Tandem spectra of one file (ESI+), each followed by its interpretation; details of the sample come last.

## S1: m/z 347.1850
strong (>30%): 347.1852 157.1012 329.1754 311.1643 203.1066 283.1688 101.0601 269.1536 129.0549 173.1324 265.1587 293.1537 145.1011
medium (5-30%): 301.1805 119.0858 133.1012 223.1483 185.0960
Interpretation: The ion is C20H27O5+. Estimated probability 1.00. Eluted at 371 s.
Annotated peaks: m/z 101.0601 C5H9O2+ | m/z 119.0858 C9H11+ | m/z 129.0549 C6H9O3+ | m/z 133.1012 C10H13+ | m/z 145.1011 C11H13+ | m/z 157.1012 C12H13+ loss of C8H14O5 | m/z 173.1324 C13H17+ loss of C7H10O5 | m/z 185.0960 C13H13O+ loss of C7H14O4 | m/z 203.1066 C13H15O2+ loss of C7H12O3 | m/z 223.1483 C17H19+ loss of C3H8O5 | m/z 265.1587 C19H21O+ loss of CH6O4 | m/z 269.1536 C18H21O2+ loss of C2H6O3 | m/z 283.1688 C19H23O2+ loss of CH2O2 + H2O | m/z 293.1537 C20H21O2+ loss of 3 H2O | m/z 301.1805 C19H25O3+ loss of CH2O2 | m/z 311.1643 C20H23O3+ loss of 2 H2O | m/z 329.1754 C20H25O4+ loss of H2O | m/z 347.1852 C20H27O5+ precursor

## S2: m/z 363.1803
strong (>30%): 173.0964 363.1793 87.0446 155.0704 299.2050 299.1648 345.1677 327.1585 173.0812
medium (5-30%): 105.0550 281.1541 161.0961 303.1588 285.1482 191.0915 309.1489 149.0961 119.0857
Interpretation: The ion is C20H27O6+. Estimated probability 1.00. Eluted at 371 s.
Annotated peaks: m/z 87.0446 C4H7O2+ | m/z 105.0550 C4H9O3+ | m/z 119.0857 C9H11+ | m/z 149.0961 C10H13O+ | m/z 155.0704 C8H11O3+ | m/z 161.0961 C11H13O+ | m/z 173.0812 C8H13O4+ loss of C12H14O2 | m/z 173.0964 C12H13O+ loss of C8H14O5 | m/z 191.0915 C8H15O5+ loss of C12H12O | m/z 281.1541 C19H21O2+ loss of CH6O4 | m/z 285.1482 C18H21O3+ loss of C2H6O3 | m/z 299.1648 C19H23O3+ loss of CH2O2 + H2O | m/z 303.1588 C18H23O4+ loss of C2H4O2 | m/z 309.1489 C20H21O3+ loss of 3 H2O | m/z 327.1585 C20H23O4+ loss of 2 H2O | m/z 363.1793 C20H27O6+ precursor

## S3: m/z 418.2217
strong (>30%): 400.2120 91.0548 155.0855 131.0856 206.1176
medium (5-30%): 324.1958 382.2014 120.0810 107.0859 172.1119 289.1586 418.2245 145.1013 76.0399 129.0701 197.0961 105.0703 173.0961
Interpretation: The ion is C23H32NO6+. Estimated probability 0.99. Eluted at 373 s.
Annotated peaks: m/z 76.0399 C2H6NO2+ | m/z 91.0548 C7H7+ | m/z 105.0703 C8H9+ | m/z 107.0859 C8H11+ | m/z 120.0810 C8H10N+ | m/z 129.0701 C10H9+ | m/z 131.0856 C10H11+ | m/z 145.1013 C11H13+ | m/z 155.0855 C12H11+ | m/z 172.1119 C12H14N+ | m/z 173.0961 C12H13O+ | m/z 197.0961 C14H13O+ | m/z 206.1176 C12H16NO2+ | m/z 289.1586 C21H21O+ loss of C2H11NO5 | m/z 324.1958 C21H26NO2+ loss of C2H6O4 | m/z 382.2014 C23H28NO4+ loss of 2 H2O | m/z 400.2120 C23H30NO5+ loss of H2O | m/z 418.2245 C23H32NO6+ precursor

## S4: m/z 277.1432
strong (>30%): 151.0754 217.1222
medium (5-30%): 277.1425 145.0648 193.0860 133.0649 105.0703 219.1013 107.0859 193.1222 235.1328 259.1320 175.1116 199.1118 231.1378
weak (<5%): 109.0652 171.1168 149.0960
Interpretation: The ion is C16H21O4+. Estimated probability 0.99. Eluted at 375 s.
Annotated peaks: m/z 105.0703 C8H9+ loss of C8H12O4 | m/z 107.0859 C8H11+ loss of C8H10O4 | m/z 109.0652 C7H9O+ loss of C9H12O3 | m/z 133.0649 C9H9O+ loss of C7H12O3 | m/z 145.0648 C10H9O+ loss of C6H12O3 | m/z 149.0960 C10H13O+ loss of C6H8O3 | m/z 151.0754 C9H11O2+ loss of C7H10O2 | m/z 171.1168 C13H15+ loss of C3H6O4 | m/z 175.1116 C12H15O+ loss of C4H6O3 | m/z 193.0860 C11H13O3+ loss of C5H8O | m/z 193.1222 C12H17O2+ loss of C4H4O2 | m/z 199.1118 C14H15O+ loss of C2H6O3 | m/z 217.1222 C14H17O2+ loss of C2H4O2 | m/z 219.1013 C13H15O3+ loss of C3H6O | m/z 231.1378 C15H19O2+ loss of CH2O2 | m/z 235.1328 C14H19O3+ loss of C2H2O | m/z 277.1425 C16H21O4+ precursor

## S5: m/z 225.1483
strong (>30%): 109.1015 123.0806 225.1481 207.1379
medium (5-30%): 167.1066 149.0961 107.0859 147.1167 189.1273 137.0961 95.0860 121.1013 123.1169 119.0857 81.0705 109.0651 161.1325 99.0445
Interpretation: Likely formula C13H20O3 ([M+H]+, ion C13H21O3+). Estimated probability 0.88. Eluted at 375 s.
Annotated peaks: m/z 81.0705 C6H9+ loss of C7H12O3 | m/z 95.0860 C7H11+ loss of C6H10O3 | m/z 99.0445 C5H7O2+ loss of C8H14O | m/z 107.0859 C8H11+ loss of C5H10O3 | m/z 109.0651 C7H9O+ loss of C6H12O2 | m/z 109.1015 C8H13+ loss of C5H8O3 | m/z 119.0857 C9H11+ loss of C4H10O3 | m/z 121.1013 C9H13+ loss of C4H8O3 | m/z 123.0806 C8H11O+ loss of C5H10O2 | m/z 123.1169 C9H15+ loss of C4H6O3 | m/z 137.0961 C9H13O+ loss of C4H8O2 | m/z 147.1167 C11H15+ loss of C2H6O3 | m/z 149.0961 C10H13O+ loss of C3H8O2 | m/z 161.1325 C12H17+ loss of CH2O2 + H2O | m/z 167.1066 C10H15O2+ loss of C3H6O | m/z 189.1273 C13H17O+ loss of 2 H2O | m/z 207.1379 C13H19O2+ loss of H2O | m/z 225.1481 C13H21O3+ precursor

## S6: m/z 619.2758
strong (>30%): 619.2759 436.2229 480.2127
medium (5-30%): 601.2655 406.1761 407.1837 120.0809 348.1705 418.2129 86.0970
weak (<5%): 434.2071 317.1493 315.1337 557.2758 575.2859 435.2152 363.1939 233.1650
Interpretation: Likely formula C33H38N4O8 ([M+H]+, ion C33H39N4O8+). Likely class: Tetrapyrroles and derivatives. Estimated probability 0.93. Eluted at 375 s.
Annotated peaks: m/z 86.0970 C5H12N+ | m/z 120.0809 C8H10N+ | m/z 315.1337 C17H19N2O4+ | m/z 317.1493 C17H21N2O4+ | m/z 348.1705 C21H22N3O2+ | m/z 406.1761 C23H24N3O4+ | m/z 418.2129 C25H28N3O3+ | m/z 434.2071 C25H28N3O4+ loss of C8H11NO4 | m/z 436.2229 C25H30N3O4+ loss of C8H9NO4 | m/z 480.2127 C26H30N3O6+ loss of C7H9NO2 | m/z 557.2758 C32H37N4O5+ loss of CH2O3 | m/z 601.2655 C33H37N4O7+ loss of H2O | m/z 619.2759 C33H39N4O8+ precursor

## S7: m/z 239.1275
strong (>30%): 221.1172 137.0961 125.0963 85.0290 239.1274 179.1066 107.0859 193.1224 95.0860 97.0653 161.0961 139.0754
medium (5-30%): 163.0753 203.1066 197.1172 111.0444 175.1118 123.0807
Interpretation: Likely formula C13H18O4 ([M+H]+, ion C13H19O4+). Estimated probability 0.96. Eluted at 375 s.
Annotated peaks: m/z 85.0290 C4H5O2+ loss of C9H14O2 | m/z 95.0860 C7H11+ loss of C6H8O4 | m/z 97.0653 C6H9O+ loss of C7H10O3 | m/z 107.0859 C8H11+ loss of C5H8O4 | m/z 111.0444 C6H7O2+ loss of C7H12O2 | m/z 123.0807 C8H11O+ loss of C5H8O3 | m/z 125.0963 C8H13O+ loss of C5H6O3 | m/z 137.0961 C9H13O+ loss of C4H6O3 | m/z 139.0754 C8H11O2+ loss of C5H8O2 | m/z 161.0961 C11H13O+ loss of C2H6O3 | m/z 163.0753 C10H11O2+ loss of C3H8O2 | m/z 175.1118 C12H15O+ loss of CH2O2 + H2O | m/z 179.1066 C11H15O2+ loss of C2H4O2 | m/z 193.1224 C12H17O2+ loss of CH2O2 | m/z 197.1172 C11H17O3+ loss of C2H2O | m/z 203.1066 C13H15O2+ loss of 2 H2O | m/z 221.1172 C13H17O3+ loss of H2O | m/z 239.1274 C13H19O4+ precursor

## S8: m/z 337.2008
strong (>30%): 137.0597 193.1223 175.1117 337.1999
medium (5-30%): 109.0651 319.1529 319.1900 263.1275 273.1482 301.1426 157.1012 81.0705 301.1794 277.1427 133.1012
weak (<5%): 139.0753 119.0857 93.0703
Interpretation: Ion formula probably C19H29O5+. Estimated probability 0.80. Eluted at 376 s.
Annotated peaks: m/z 81.0705 C6H9+ | m/z 93.0703 C7H9+ | m/z 109.0651 C7H9O+ | m/z 119.0857 C9H11+ | m/z 133.1012 C10H13+ | m/z 137.0597 C8H9O2+ | m/z 139.0753 C8H11O2+ loss of C11H18O3 | m/z 157.1012 C12H13+ loss of C7H16O5 | m/z 175.1117 C12H15O+ loss of C7H14O4 | m/z 193.1223 C12H17O2+ loss of C7H12O3 | m/z 263.1275 C15H19O4+ loss of C4H10O | m/z 273.1482 C17H21O3+ loss of C2H8O2 | m/z 277.1427 C16H21O4+ loss of C3H8O | m/z 301.1794 C19H25O3+ loss of 2 H2O | m/z 319.1900 C19H27O4+ loss of H2O | m/z 337.1999 C19H29O5+ precursor

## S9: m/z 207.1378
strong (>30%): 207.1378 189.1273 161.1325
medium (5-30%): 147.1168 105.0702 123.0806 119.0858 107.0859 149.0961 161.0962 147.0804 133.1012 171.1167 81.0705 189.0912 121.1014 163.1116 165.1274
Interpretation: The ion is C13H19O2+. Estimated probability 1.00. Eluted at 376 s.
Annotated peaks: m/z 81.0705 C6H9+ loss of C7H10O2 | m/z 105.0702 C8H9+ loss of C5H10O2 | m/z 107.0859 C8H11+ loss of C5H8O2 | m/z 119.0858 C9H11+ loss of C4H8O2 | m/z 121.1014 C9H13+ loss of C4H6O2 | m/z 123.0806 C8H11O+ loss of C5H8O | m/z 133.1012 C10H13+ loss of C3H6O2 | m/z 147.0804 C10H11O+ loss of C3H8O | m/z 147.1168 C11H15+ loss of C2H4O2 | m/z 149.0961 C10H13O+ loss of C3H6O | m/z 161.0962 C11H13O+ loss of C2H6O | m/z 161.1325 C12H17+ loss of CH2O2 | m/z 163.1116 C11H15O+ loss of C2H4O | m/z 165.1274 C11H17O+ loss of C2H2O | m/z 171.1167 C13H15+ loss of 2 H2O | m/z 189.1273 C13H17O+ loss of H2O | m/z 207.1378 C13H19O2+ precursor

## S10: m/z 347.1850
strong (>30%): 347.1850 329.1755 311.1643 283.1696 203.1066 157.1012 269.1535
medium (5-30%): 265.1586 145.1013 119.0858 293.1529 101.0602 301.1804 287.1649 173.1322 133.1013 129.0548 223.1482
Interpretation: The ion is C20H27O5+. Estimated probability 1.00. Eluted at 377 s.
Annotated peaks: m/z 101.0602 C5H9O2+ | m/z 119.0858 C9H11+ | m/z 129.0548 C6H9O3+ | m/z 133.1013 C10H13+ | m/z 145.1013 C11H13+ | m/z 157.1012 C12H13+ loss of C8H14O5 | m/z 173.1322 C13H17+ loss of C7H10O5 | m/z 203.1066 C13H15O2+ loss of C7H12O3 | m/z 223.1482 C17H19+ loss of C3H8O5 | m/z 265.1586 C19H21O+ loss of CH6O4 | m/z 269.1535 C18H21O2+ loss of C2H6O3 | m/z 283.1696 C19H23O2+ loss of CH2O2 + H2O | m/z 287.1649 C18H23O3+ loss of C2H4O2 | m/z 293.1529 C20H21O2+ loss of 3 H2O | m/z 301.1804 C19H25O3+ loss of CH2O2 | m/z 311.1643 C20H23O3+ loss of 2 H2O | m/z 329.1755 C20H25O4+ loss of H2O | m/z 347.1850 C20H27O5+ precursor

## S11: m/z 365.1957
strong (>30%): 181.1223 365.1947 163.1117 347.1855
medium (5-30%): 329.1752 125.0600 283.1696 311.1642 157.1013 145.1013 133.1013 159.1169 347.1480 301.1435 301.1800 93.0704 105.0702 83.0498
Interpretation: The ion is C20H29O6+. Estimated probability 1.00. Eluted at 377 s.
Annotated peaks: m/z 83.0498 C5H7O+ | m/z 93.0704 C7H9+ | m/z 105.0702 C8H9+ | m/z 125.0600 C7H9O2+ | m/z 133.1013 C10H13+ | m/z 145.1013 C11H13+ | m/z 157.1013 C12H13+ | m/z 159.1169 C12H15+ | m/z 163.1117 C11H15O+ | m/z 181.1223 C11H17O2+ loss of C9H12O4 | m/z 283.1696 C19H23O2+ loss of CH6O4 | m/z 301.1435 C18H21O4+ loss of C2H8O2 | m/z 301.1800 C19H25O3+ loss of CH2O2 + H2O | m/z 311.1642 C20H23O3+ loss of 3 H2O | m/z 329.1752 C20H25O4+ loss of 2 H2O | m/z 347.1855 C20H27O5+ loss of H2O | m/z 365.1947 C20H29O6+ precursor

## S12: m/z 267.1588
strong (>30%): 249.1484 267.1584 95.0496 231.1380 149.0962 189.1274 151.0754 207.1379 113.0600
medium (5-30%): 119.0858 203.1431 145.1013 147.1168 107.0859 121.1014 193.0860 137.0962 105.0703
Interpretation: The ion is C15H23O4+. Estimated probability 1.00. Eluted at 378 s.
Annotated peaks: m/z 95.0496 C6H7O+ loss of C9H16O3 | m/z 105.0703 C8H9+ loss of C7H14O4 | m/z 107.0859 C8H11+ loss of C7H12O4 | m/z 113.0600 C6H9O2+ loss of C9H14O2 | m/z 119.0858 C9H11+ loss of C6H12O4 | m/z 121.1014 C9H13+ loss of C6H10O4 | m/z 137.0962 C9H13O+ loss of C6H10O3 | m/z 145.1013 C11H13+ loss of C4H10O4 | m/z 147.1168 C11H15+ loss of C4H8O4 | m/z 149.0962 C10H13O+ loss of C5H10O3 | m/z 151.0754 C9H11O2+ loss of C6H12O2 | m/z 189.1274 C13H17O+ loss of C2H6O3 | m/z 193.0860 C11H13O3+ loss of C4H10O | m/z 203.1431 C14H19O+ loss of CH2O2 + H2O | m/z 207.1379 C13H19O2+ loss of C2H4O2 | m/z 231.1380 C15H19O2+ loss of 2 H2O | m/z 249.1484 C15H21O3+ loss of H2O | m/z 267.1584 C15H23O4+ precursor

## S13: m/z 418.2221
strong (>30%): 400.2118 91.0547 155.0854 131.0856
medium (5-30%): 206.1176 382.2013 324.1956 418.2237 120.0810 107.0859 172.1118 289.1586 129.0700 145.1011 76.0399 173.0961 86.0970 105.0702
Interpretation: The ion is C23H32NO6+. Estimated probability 0.99. Eluted at 379 s.
Annotated peaks: m/z 76.0399 C2H6NO2+ | m/z 86.0970 C5H12N+ | m/z 91.0547 C7H7+ | m/z 105.0702 C8H9+ | m/z 107.0859 C8H11+ | m/z 120.0810 C8H10N+ | m/z 129.0700 C10H9+ | m/z 131.0856 C10H11+ | m/z 145.1011 C11H13+ | m/z 155.0854 C12H11+ | m/z 172.1118 C12H14N+ | m/z 173.0961 C12H13O+ | m/z 206.1176 C12H16NO2+ | m/z 289.1586 C21H21O+ loss of C2H11NO5 | m/z 324.1956 C21H26NO2+ loss of C2H6O4 | m/z 382.2013 C23H28NO4+ loss of 2 H2O | m/z 400.2118 C23H30NO5+ loss of H2O | m/z 418.2237 C23H32NO6+ precursor

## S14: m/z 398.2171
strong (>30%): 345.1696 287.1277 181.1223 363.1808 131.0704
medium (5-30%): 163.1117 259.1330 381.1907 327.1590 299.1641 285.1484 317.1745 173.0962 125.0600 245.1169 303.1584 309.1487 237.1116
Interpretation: Likely formula C20H28O7 ([M+NH4]+, ion C20H32NO7+). Estimated probability 0.99. Eluted at 379 s.
Annotated peaks: m/z 125.0600 C7H9O2+ | m/z 131.0704 C6H11O3+ | m/z 163.1117 C11H15O+ | m/z 173.0962 C12H13O+ | m/z 181.1223 C11H17O2+ | m/z 237.1116 C13H17O4+ loss of C7H15NO3 | m/z 285.1484 C18H21O3+ loss of C2H11NO4 | m/z 287.1277 C17H19O4+ loss of C3H13NO3 | m/z 299.1641 C19H23O3+ loss of CH9NO4 | m/z 303.1584 C18H23O4+ loss of C2H9NO3 | m/z 309.1487 C20H21O3+ loss of H11NO4 | m/z 317.1745 C19H25O4+ loss of CH7NO3 | m/z 327.1590 C20H23O4+ loss of H9NO3 | m/z 345.1696 C20H25O5+ loss of 2 H2O + NH3 | m/z 363.1808 C20H27O6+ loss of H2O + NH3 | m/z 381.1907 C20H29O7+ loss of NH3

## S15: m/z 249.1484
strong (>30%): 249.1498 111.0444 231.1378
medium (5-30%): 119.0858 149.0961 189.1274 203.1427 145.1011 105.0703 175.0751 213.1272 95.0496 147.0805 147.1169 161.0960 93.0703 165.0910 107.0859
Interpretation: The ion is C15H21O3+. Estimated probability 1.00. Eluted at 380 s.
Annotated peaks: m/z 93.0703 C7H9+ loss of C8H12O3 | m/z 95.0496 C6H7O+ loss of C9H14O2 | m/z 105.0703 C8H9+ loss of C7H12O3 | m/z 107.0859 C8H11+ loss of C7H10O3 | m/z 111.0444 C6H7O2+ loss of C9H14O | m/z 119.0858 C9H11+ loss of C6H10O3 | m/z 145.1011 C11H13+ loss of C4H8O3 | m/z 147.0805 C10H11O+ loss of C5H10O2 | m/z 147.1169 C11H15+ loss of C4H6O3 | m/z 149.0961 C10H13O+ loss of C5H8O2 | m/z 161.0960 C11H13O+ loss of C4H8O2 | m/z 165.0910 C10H13O2+ loss of C5H8O | m/z 175.0751 C11H11O2+ loss of C4H10O | m/z 189.1274 C13H17O+ loss of C2H4O2 | m/z 203.1427 C14H19O+ loss of CH2O2 | m/z 213.1272 C15H17O+ loss of 2 H2O | m/z 231.1378 C15H19O2+ loss of H2O | m/z 249.1498 C15H21O3+ precursor

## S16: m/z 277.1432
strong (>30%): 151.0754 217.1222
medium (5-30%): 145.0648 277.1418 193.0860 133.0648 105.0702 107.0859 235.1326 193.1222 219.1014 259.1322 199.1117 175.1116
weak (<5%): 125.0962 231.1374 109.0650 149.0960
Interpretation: The ion is C16H21O4+. Estimated probability 0.99. Eluted at 380 s.
Annotated peaks: m/z 105.0702 C8H9+ loss of C8H12O4 | m/z 107.0859 C8H11+ loss of C8H10O4 | m/z 125.0962 C8H13O+ loss of C8H8O3 | m/z 133.0648 C9H9O+ loss of C7H12O3 | m/z 145.0648 C10H9O+ loss of C6H12O3 | m/z 151.0754 C9H11O2+ loss of C7H10O2 | m/z 175.1116 C12H15O+ loss of C4H6O3 | m/z 193.0860 C11H13O3+ loss of C5H8O | m/z 193.1222 C12H17O2+ loss of C4H4O2 | m/z 199.1117 C14H15O+ loss of C2H6O3 | m/z 217.1222 C14H17O2+ loss of C2H4O2 | m/z 219.1014 C13H15O3+ loss of C3H6O | m/z 235.1326 C14H19O3+ loss of C2H2O | m/z 259.1322 C16H19O3+ loss of H2O | m/z 277.1418 C16H21O4+ precursor

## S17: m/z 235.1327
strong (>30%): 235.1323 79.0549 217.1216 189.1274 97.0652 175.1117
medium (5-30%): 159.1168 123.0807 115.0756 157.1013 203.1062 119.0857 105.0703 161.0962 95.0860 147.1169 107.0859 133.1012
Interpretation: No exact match. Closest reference: artemisinin, CC1CCC2C(C)C(=O)OC3OC4(C)CCC1C32OO4 ([M+H-H2O]+ 265.1434), shifted by -30.0106 (-CH2O). Ion formula C14H19O3+. Treat the relationship as a lead only. Eluted at 380 s.
Annotated peaks: m/z 79.0549 C6H7+ loss of C8H12O3 | m/z 95.0860 C7H11+ loss of C7H8O3 | m/z 97.0652 C6H9O+ loss of C8H10O2 | m/z 105.0703 C8H9+ loss of C6H10O3 | m/z 107.0859 C8H11+ loss of C6H8O3 | m/z 119.0857 C9H11+ loss of C5H8O3 | m/z 123.0807 C8H11O+ loss of C6H8O2 | m/z 133.1012 C10H13+ loss of C4H6O3 | m/z 147.1169 C11H15+ loss of C3H4O3 | m/z 157.1013 C12H13+ loss of C2H6O3 | m/z 159.1168 C12H15+ loss of C2H4O3 | m/z 161.0962 C11H13O+ loss of C3H6O2 | m/z 175.1117 C12H15O+ loss of C2H4O2 | m/z 189.1274 C13H17O+ loss of CH2O2 | m/z 217.1216 C14H17O2+ loss of H2O | m/z 235.1323 C14H19O3+ precursor

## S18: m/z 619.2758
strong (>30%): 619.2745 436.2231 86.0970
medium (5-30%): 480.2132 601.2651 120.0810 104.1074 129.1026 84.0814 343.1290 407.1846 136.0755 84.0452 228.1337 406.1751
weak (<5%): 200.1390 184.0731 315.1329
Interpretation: Likely formula C33H38N4O8 ([M+H]+, ion C33H39N4O8+). Estimated probability 0.97. Eluted at 381 s.
Annotated peaks: m/z 84.0452 C4H6NO+ | m/z 84.0814 C5H10N+ | m/z 86.0970 C5H12N+ | m/z 104.1074 C5H14NO+ | m/z 120.0810 C8H10N+ | m/z 129.1026 C6H13N2O+ | m/z 136.0755 C8H10NO+ | m/z 200.1390 C9H18N3O2+ | m/z 228.1337 C10H18N3O3+ | m/z 343.1290 C18H19N2O5+ | m/z 406.1751 C23H24N3O4+ | m/z 436.2231 C25H30N3O4+ loss of C8H9NO4 | m/z 480.2132 C26H30N3O6+ loss of C7H9NO2 | m/z 601.2651 C33H37N4O7+ loss of H2O | m/z 619.2745 C33H39N4O8+ precursor

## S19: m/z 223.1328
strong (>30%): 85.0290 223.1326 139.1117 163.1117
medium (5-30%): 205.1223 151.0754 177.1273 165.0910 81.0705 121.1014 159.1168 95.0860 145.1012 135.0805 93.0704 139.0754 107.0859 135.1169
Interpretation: The ion is C13H19O3+. Estimated probability 1.00. Eluted at 382 s.
Annotated peaks: m/z 81.0705 C6H9+ loss of C7H10O3 | m/z 85.0290 C4H5O2+ loss of C9H14O | m/z 93.0704 C7H9+ loss of C6H10O3 | m/z 95.0860 C7H11+ loss of C6H8O3 | m/z 107.0859 C8H11+ loss of C5H8O3 | m/z 121.1014 C9H13+ loss of C4H6O3 | m/z 135.0805 C9H11O+ loss of C4H8O2 | m/z 135.1169 C10H15+ loss of C3H4O3 | m/z 139.0754 C8H11O2+ loss of C5H8O | m/z 139.1117 C9H15O+ loss of C4H4O2 | m/z 145.1012 C11H13+ loss of C2H6O3 | m/z 151.0754 C9H11O2+ loss of C4H8O | m/z 159.1168 C12H15+ loss of CH2O2 + H2O | m/z 163.1117 C11H15O+ loss of C2H4O2 | m/z 165.0910 C10H13O2+ loss of C3H6O | m/z 177.1273 C12H17O+ loss of CH2O2 | m/z 205.1223 C13H17O2+ loss of H2O | m/z 223.1326 C13H19O3+ precursor

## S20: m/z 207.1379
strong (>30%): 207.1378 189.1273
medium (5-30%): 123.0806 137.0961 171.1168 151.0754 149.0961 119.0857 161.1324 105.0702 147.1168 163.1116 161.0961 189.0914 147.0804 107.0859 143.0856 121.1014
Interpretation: The ion is C13H19O2+. Estimated probability 1.00. Eluted at 382 s.
Annotated peaks: m/z 105.0702 C8H9+ loss of C5H10O2 | m/z 107.0859 C8H11+ loss of C5H8O2 | m/z 119.0857 C9H11+ loss of C4H8O2 | m/z 121.1014 C9H13+ loss of C4H6O2 | m/z 123.0806 C8H11O+ loss of C5H8O | m/z 137.0961 C9H13O+ loss of C4H6O | m/z 143.0856 C11H11+ loss of C2H8O2 | m/z 147.0804 C10H11O+ loss of C3H8O | m/z 147.1168 C11H15+ loss of C2H4O2 | m/z 149.0961 C10H13O+ loss of C3H6O | m/z 151.0754 C9H11O2+ loss of C4H8 | m/z 161.0961 C11H13O+ loss of C2H6O | m/z 161.1324 C12H17+ loss of CH2O2 | m/z 163.1116 C11H15O+ loss of C2H4O | m/z 171.1168 C13H15+ loss of 2 H2O | m/z 189.1273 C13H17O+ loss of H2O | m/z 207.1378 C13H19O2+ precursor

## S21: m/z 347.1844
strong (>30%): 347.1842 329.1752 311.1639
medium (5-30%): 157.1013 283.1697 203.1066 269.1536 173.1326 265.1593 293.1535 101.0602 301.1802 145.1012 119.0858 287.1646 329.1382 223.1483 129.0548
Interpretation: The ion is C20H27O5+. Estimated probability 1.00. Eluted at 383 s.
Annotated peaks: m/z 101.0602 C5H9O2+ | m/z 119.0858 C9H11+ | m/z 129.0548 C6H9O3+ | m/z 145.1012 C11H13+ | m/z 157.1013 C12H13+ loss of C8H14O5 | m/z 173.1326 C13H17+ loss of C7H10O5 | m/z 203.1066 C13H15O2+ loss of C7H12O3 | m/z 223.1483 C17H19+ loss of C3H8O5 | m/z 265.1593 C19H21O+ loss of CH6O4 | m/z 269.1536 C18H21O2+ loss of C2H6O3 | m/z 283.1697 C19H23O2+ loss of CH2O2 + H2O | m/z 287.1646 C18H23O3+ loss of C2H4O2 | m/z 293.1535 C20H21O2+ loss of 3 H2O | m/z 301.1802 C19H25O3+ loss of CH2O2 | m/z 311.1639 C20H23O3+ loss of 2 H2O | m/z 329.1752 C20H25O4+ loss of H2O | m/z 347.1842 C20H27O5+ precursor

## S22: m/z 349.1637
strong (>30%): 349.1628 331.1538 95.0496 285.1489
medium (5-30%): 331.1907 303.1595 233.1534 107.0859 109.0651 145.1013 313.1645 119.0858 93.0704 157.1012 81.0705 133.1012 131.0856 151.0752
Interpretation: No annotation. Eluted at 383 s.

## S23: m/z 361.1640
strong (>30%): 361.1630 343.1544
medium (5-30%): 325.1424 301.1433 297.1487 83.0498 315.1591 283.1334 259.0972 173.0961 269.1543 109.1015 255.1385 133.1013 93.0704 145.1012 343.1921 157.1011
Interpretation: The ion is C20H25O6+. Estimated probability 0.94. Eluted at 384 s.
Annotated peaks: m/z 83.0498 C5H7O+ | m/z 93.0704 C7H9+ | m/z 109.1015 C8H13+ | m/z 133.1013 C10H13+ | m/z 145.1012 C11H13+ | m/z 157.1011 C12H13+ | m/z 173.0961 C12H13O+ loss of C8H12O5 | m/z 255.1385 C17H19O2+ loss of C3H6O4 | m/z 259.0972 C15H15O4+ loss of C5H10O2 | m/z 269.1543 C18H21O2+ loss of C2H4O4 | m/z 283.1334 C18H19O3+ loss of C2H6O3 | m/z 297.1487 C19H21O3+ loss of CH2O2 + H2O | m/z 301.1433 C18H21O4+ loss of C2H4O2 | m/z 315.1591 C19H23O4+ loss of CH2O2 | m/z 343.1544 C20H23O5+ loss of H2O | m/z 361.1630 C20H25O6+ precursor

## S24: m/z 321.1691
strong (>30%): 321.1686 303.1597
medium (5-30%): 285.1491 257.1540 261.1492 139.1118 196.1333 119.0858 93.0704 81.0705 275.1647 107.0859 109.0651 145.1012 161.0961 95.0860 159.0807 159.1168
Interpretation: The ion is C18H25O5+. Estimated probability 0.99. Eluted at 384 s.
Annotated peaks: m/z 81.0705 C6H9+ | m/z 93.0704 C7H9+ | m/z 95.0860 C7H11+ | m/z 107.0859 C8H11+ | m/z 109.0651 C7H9O+ | m/z 119.0858 C9H11+ | m/z 139.1118 C9H15O+ loss of C9H10O4 | m/z 145.1012 C11H13+ loss of C7H12O5 | m/z 159.0807 C11H11O+ loss of C7H14O4 | m/z 159.1168 C12H15+ loss of C6H10O5 | m/z 161.0961 C11H13O+ loss of C7H12O4 | m/z 257.1540 C17H21O2+ loss of CH2O2 + H2O | m/z 261.1492 C16H21O3+ loss of C2H4O2 | m/z 275.1647 C17H23O3+ loss of CH2O2 | m/z 285.1491 C18H21O3+ loss of 2 H2O | m/z 303.1597 C18H23O4+ loss of H2O | m/z 321.1686 C18H25O5+ precursor

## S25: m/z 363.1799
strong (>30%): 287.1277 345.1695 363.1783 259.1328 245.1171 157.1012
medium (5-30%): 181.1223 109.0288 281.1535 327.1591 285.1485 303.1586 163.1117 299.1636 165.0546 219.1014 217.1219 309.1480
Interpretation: Unknown. Eluted at 385 s.

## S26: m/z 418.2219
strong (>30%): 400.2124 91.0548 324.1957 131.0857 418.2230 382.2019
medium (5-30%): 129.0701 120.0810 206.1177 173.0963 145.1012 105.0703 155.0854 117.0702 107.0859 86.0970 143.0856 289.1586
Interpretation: The ion is C23H32NO6+. Estimated probability 0.99. Eluted at 385 s.
Annotated peaks: m/z 86.0970 C5H12N+ | m/z 91.0548 C7H7+ | m/z 105.0703 C8H9+ | m/z 107.0859 C8H11+ | m/z 117.0702 C9H9+ | m/z 120.0810 C8H10N+ | m/z 129.0701 C10H9+ | m/z 131.0857 C10H11+ | m/z 143.0856 C11H11+ | m/z 145.1012 C11H13+ | m/z 155.0854 C12H11+ | m/z 173.0963 C12H13O+ | m/z 206.1177 C12H16NO2+ | m/z 289.1586 C21H21O+ loss of C2H11NO5 | m/z 324.1957 C21H26NO2+ loss of C2H6O4 | m/z 382.2019 C23H28NO4+ loss of 2 H2O | m/z 400.2124 C23H30NO5+ loss of H2O | m/z 418.2230 C23H32NO6+ precursor

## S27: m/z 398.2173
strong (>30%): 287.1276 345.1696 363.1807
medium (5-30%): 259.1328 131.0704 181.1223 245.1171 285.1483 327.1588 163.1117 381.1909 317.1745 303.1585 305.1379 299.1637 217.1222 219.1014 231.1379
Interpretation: Likely formula C20H28O7 ([M+NH4]+, ion C20H32NO7+). Estimated probability 0.99. Eluted at 385 s.
Annotated peaks: m/z 131.0704 C6H11O3+ | m/z 163.1117 C11H15O+ | m/z 181.1223 C11H17O2+ | m/z 217.1222 C14H17O2+ loss of C6H15NO5 | m/z 219.1014 C13H15O3+ loss of C7H17NO4 | m/z 231.1379 C15H19O2+ loss of C5H13NO5 | m/z 285.1483 C18H21O3+ loss of C2H11NO4 | m/z 287.1276 C17H19O4+ loss of C3H13NO3 | m/z 299.1637 C19H23O3+ loss of CH9NO4 | m/z 303.1585 C18H23O4+ loss of C2H9NO3 | m/z 305.1379 C17H21O5+ loss of C3H11NO2 | m/z 317.1745 C19H25O4+ loss of CH7NO3 | m/z 327.1588 C20H23O4+ loss of H9NO3 | m/z 345.1696 C20H25O5+ loss of 2 H2O + NH3 | m/z 363.1807 C20H27O6+ loss of H2O + NH3 | m/z 381.1909 C20H29O7+ loss of NH3

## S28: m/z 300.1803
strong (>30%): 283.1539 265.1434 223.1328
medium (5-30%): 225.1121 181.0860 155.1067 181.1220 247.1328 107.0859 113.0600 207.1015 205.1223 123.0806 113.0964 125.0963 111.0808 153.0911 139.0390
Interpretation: Likely formula C15H22O5 ([M+NH4]+, ion C15H26NO5+). Estimated probability 0.99. Eluted at 385 s.
Annotated peaks: m/z 107.0859 C8H11+ loss of C7H15NO5 | m/z 111.0808 C7H11O+ loss of C8H15NO4 | m/z 113.0600 C6H9O2+ loss of C9H17NO3 | m/z 113.0964 C7H13O+ loss of C8H13NO4 | m/z 123.0806 C8H11O+ loss of C7H15NO4 | m/z 125.0963 C8H13O+ loss of C7H13NO4 | m/z 139.0390 C7H7O3+ loss of C8H19NO2 | m/z 153.0911 C9H13O2+ loss of C6H13NO3 | m/z 155.1067 C9H15O2+ loss of C6H11NO3 | m/z 181.0860 C10H13O3+ loss of C5H13NO2 | m/z 181.1220 C11H17O2+ loss of C4H9NO3 | m/z 205.1223 C13H17O2+ loss of C2H9NO3 | m/z 207.1015 C12H15O3+ loss of C3H11NO2 | m/z 223.1328 C13H19O3+ loss of C2H7NO2 | m/z 225.1121 C12H17O4+ loss of C3H9NO | m/z 247.1328 C15H19O3+ loss of 2 H2O + NH3 | m/z 265.1434 C15H21O4+ loss of H2O + NH3 | m/z 283.1539 C15H23O5+ loss of NH3

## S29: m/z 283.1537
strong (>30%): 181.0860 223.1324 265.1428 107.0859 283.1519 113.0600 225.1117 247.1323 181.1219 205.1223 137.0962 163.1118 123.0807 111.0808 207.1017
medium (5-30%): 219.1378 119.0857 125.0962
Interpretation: Unassigned. Eluted at 386 s.

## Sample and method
Source given for the study: Lingulodinium
MS platform: Q Exactive
Study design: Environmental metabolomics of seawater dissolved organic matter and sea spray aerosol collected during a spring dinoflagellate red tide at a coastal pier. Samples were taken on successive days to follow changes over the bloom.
Method: positive mode
Setting: coastal pier, red tide bloom
Material: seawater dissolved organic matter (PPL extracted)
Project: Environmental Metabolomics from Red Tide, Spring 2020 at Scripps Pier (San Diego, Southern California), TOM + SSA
